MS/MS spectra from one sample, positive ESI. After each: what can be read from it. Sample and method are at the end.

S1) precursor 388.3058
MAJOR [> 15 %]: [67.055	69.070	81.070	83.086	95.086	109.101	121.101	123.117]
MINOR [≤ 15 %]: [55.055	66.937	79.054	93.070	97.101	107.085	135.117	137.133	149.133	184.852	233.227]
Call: Composition C21H42NO5+; not identified further. Likely class: Fatty Acyls. tR 7.4 min.
Annotated peaks: 55.055 C4H7+; 67.055 C5H7+; 69.070 C5H9+; 79.054 C6H7+; 81.070 C6H9+; 83.086 C6H11+; 93.070 C7H9+; 95.086 C7H11+; 97.101 C7H13+; 107.085 C8H11+; 109.101 C8H13+; 121.101 C9H13+; 123.117 C9H15+; 135.117 C10H15+; 137.133 C10H17+; 149.133 C11H17+

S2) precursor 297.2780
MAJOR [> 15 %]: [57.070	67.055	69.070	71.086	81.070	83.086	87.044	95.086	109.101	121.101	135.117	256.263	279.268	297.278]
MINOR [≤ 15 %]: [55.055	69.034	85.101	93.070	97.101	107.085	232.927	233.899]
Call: Composition C19H37O2+; not identified further. tR 7.5 min.
Annotated peaks: 55.055 C4H7+; 57.070 C4H9+; 67.055 C5H7+; 69.034 C4H5O+; 69.070 C5H9+; 71.086 C5H11+; 81.070 C6H9+; 83.086 C6H11+; 85.101 C6H13+; 87.044 C4H7O2+; 93.070 C7H9+; 95.086 C7H11+; 97.101 C7H13+; 107.085 C8H11+; 109.101 C8H13+; 121.101 C9H13+; 135.117 C10H15+; 279.268 C19H35O+ (H2O lost); 297.278 C19H37O2+ (precursor)

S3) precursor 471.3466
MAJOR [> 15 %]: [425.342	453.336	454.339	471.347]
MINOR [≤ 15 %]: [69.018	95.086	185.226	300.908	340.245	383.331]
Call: Composition C30H47O4+; not identified further. tR 7.5 min.
Annotated peaks: 185.226 C13H29+; 383.331 C27H43O+ (C3H4O3 lost); 425.342 C29H45O2+ (CH2O2 lost); 453.336 C30H45O3+ (H2O lost); 471.347 C30H47O4+ (precursor)

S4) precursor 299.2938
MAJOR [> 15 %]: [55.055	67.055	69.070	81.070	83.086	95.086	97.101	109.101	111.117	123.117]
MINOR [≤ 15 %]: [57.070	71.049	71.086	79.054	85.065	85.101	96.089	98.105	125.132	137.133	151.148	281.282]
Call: Ion C19H39O2+, likely [M+H]+ of C19H38O2; structure open. tR 7.4 min.
Annotated peaks: 55.055 C4H7+; 57.070 C4H9+; 67.055 C5H7+; 69.070 C5H9+; 71.049 C4H7O+; 71.086 C5H11+; 81.070 C6H9+; 83.086 C6H11+; 85.065 C5H9O+; 85.101 C6H13+; 95.086 C7H11+; 97.101 C7H13+; 109.101 C8H13+; 111.117 C8H15+; 123.117 C9H15+; 137.133 C10H17+
Structure candidates for C19H38O2 [M+H]+, most likely first: nonadec-10-ene-1,2-diol, CCCCCCCCC=CCCCCCCCC(O)CO (7%); 10-hydroxynonadecan-2-one, CCCCCCCCCC(O)CCCCCCCC(C)=O (5%); none of these (88%)

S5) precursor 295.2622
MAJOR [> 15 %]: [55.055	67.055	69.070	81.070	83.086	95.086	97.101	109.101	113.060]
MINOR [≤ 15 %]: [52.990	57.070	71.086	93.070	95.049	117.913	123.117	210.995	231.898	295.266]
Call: Composition C19H35O2+; not identified further. tR 7.3 min.
Annotated peaks: 55.055 C4H7+; 57.070 C4H9+; 67.055 C5H7+; 69.070 C5H9+; 71.086 C5H11+; 81.070 C6H9+; 83.086 C6H11+; 93.070 C7H9+; 95.049 C6H7O+; 95.086 C7H11+; 97.101 C7H13+; 109.101 C8H13+; 113.060 C6H9O2+; 123.117 C9H15+; 295.266 C19H35O2+ (precursor)

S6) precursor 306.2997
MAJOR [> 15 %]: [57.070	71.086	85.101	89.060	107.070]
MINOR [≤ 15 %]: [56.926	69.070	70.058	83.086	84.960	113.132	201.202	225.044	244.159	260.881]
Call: Ion C17H40NO3+, likely [M+NH4]+ of C17H36O3; structure open. tR 7.2 min.
Annotated peaks: 57.070 C4H9+; 69.070 C5H9+; 71.086 C5H11+; 83.086 C6H11+; 85.101 C6H13+; 107.070 C4H11O3+; 113.132 C8H17+
Structure candidates for C17H36O3 [M+NH4]+, most likely first: 2-(2-tridecoxyethoxy)ethanol, CCCCCCCCCCCCCOCCOCCO (16%); none of these (84%)

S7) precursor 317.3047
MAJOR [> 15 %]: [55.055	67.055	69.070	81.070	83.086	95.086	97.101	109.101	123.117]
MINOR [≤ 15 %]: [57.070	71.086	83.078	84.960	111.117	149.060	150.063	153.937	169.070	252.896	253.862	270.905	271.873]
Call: Ion C19H41O3+, likely [M+H]+ of C19H40O3; structure open. Likely class: Fatty Acyls. tR 7.4 min.
Annotated peaks: 55.055 C4H7+; 57.070 C4H9+; 67.055 C5H7+; 69.070 C5H9+; 71.086 C5H11+; 81.070 C6H9+; 83.086 C6H11+; 95.086 C7H11+; 97.101 C7H13+; 109.101 C8H13+; 111.117 C8H15+; 123.117 C9H15+

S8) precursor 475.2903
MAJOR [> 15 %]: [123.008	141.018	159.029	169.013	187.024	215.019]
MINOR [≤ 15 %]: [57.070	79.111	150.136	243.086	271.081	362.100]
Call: Ion C24H43O9+, likely [M+H]+ of C24H42O9; structure open. tR 7.3 min.
Annotated peaks: 57.070 C4H9+; 141.018 C6H5O4+; 159.029 C6H7O5+; 169.013 C7H5O5+; 187.024 C7H7O6+; 215.019 C8H7O7+

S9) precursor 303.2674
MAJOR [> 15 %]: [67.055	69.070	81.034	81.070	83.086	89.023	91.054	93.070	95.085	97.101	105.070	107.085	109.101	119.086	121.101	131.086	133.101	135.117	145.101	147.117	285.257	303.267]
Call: Composition C21H35O+; not identified further. tR 7.2 min.
Annotated peaks: 67.055 C5H7+; 69.070 C5H9+; 81.034 C5H5O+; 81.070 C6H9+; 83.086 C6H11+; 91.054 C7H7+; 93.070 C7H9+; 95.085 C7H11+; 97.101 C7H13+; 105.070 C8H9+; 107.085 C8H11+; 109.101 C8H13+; 119.086 C9H11+; 121.101 C9H13+; 131.086 C10H11+; 133.101 C10H13+; 135.117 C10H15+; 145.101 C11H13+; 147.117 C11H15+; 285.257 C21H33+ (H2O lost); 303.267 C21H35O+ (precursor)
Structure candidates for C21H34O [M+H]+, most likely first: 2-[(8Z,11Z)-heptadeca-8,11-dienyl]furan, CCCCCC=CCC=CCCCCCCCc1ccco1 (11%); none of these (89%)

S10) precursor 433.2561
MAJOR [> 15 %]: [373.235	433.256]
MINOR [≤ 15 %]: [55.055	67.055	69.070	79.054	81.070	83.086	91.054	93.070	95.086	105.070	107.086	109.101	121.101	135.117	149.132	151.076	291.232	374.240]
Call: Ion C23H38NaO6+, likely [M+Na]+ of C23H38O6; structure open. tR 7.4 min.
Annotated peaks: 67.055 C5H7+; 69.070 C5H9+; 79.054 C6H7+; 81.070 C6H9+; 91.054 C7H7+; 93.070 C7H9+; 95.086 C7H11+; 107.086 C8H11+; 109.101 C8H13+; 121.101 C9H13+; 135.117 C10H15+; 373.235 C21H34NaO4+ (C2H4O2 lost); 433.256 C23H38NaO6+ (precursor)

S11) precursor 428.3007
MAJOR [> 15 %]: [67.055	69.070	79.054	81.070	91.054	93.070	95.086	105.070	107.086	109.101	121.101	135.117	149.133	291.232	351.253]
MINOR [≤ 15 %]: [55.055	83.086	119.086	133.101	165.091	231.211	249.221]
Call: Ion C23H42NO6+, likely [M+NH4]+ of C23H38O6; structure open. tR 7.4 min.
Annotated peaks: 55.055 C4H7+; 67.055 C5H7+; 69.070 C5H9+; 79.054 C6H7+; 81.070 C6H9+; 83.086 C6H11+; 91.054 C7H7+; 93.070 C7H9+; 95.086 C7H11+; 105.070 C8H9+; 107.086 C8H11+; 109.101 C8H13+; 119.086 C9H11+; 121.101 C9H13+; 133.101 C10H13+; 135.117 C10H15+; 149.133 C11H17+; 165.091 C10H13O2+; 231.211 C17H27+; 249.221 C17H29O+; 291.232 C19H31O2+; 351.253 C21H35O4+ (C2H7NO2 lost)

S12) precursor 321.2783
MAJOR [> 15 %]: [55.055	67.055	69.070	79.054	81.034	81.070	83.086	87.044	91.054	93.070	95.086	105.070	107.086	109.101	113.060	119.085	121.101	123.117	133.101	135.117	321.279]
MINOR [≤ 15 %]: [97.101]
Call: Composition C21H37O2+; not identified further. tR 7.2 min.
Annotated peaks: 55.055 C4H7+; 67.055 C5H7+; 69.070 C5H9+; 79.054 C6H7+; 81.034 C5H5O+; 81.070 C6H9+; 83.086 C6H11+; 87.044 C4H7O2+; 91.054 C7H7+; 93.070 C7H9+; 95.086 C7H11+; 97.101 C7H13+; 105.070 C8H9+; 107.086 C8H11+; 109.101 C8H13+; 113.060 C6H9O2+; 119.085 C9H11+; 121.101 C9H13+; 123.117 C9H15+; 133.101 C10H13+; 135.117 C10H15+; 321.279 C21H37O2+ (precursor)

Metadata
Species: Homo sapiens
Mass spectrometer: Q Exactive
Dilution factor: DF10
Method: C18 RP-UHPLC Q Exactive positive
Dose: 10 mg feces
Material: feces
Title: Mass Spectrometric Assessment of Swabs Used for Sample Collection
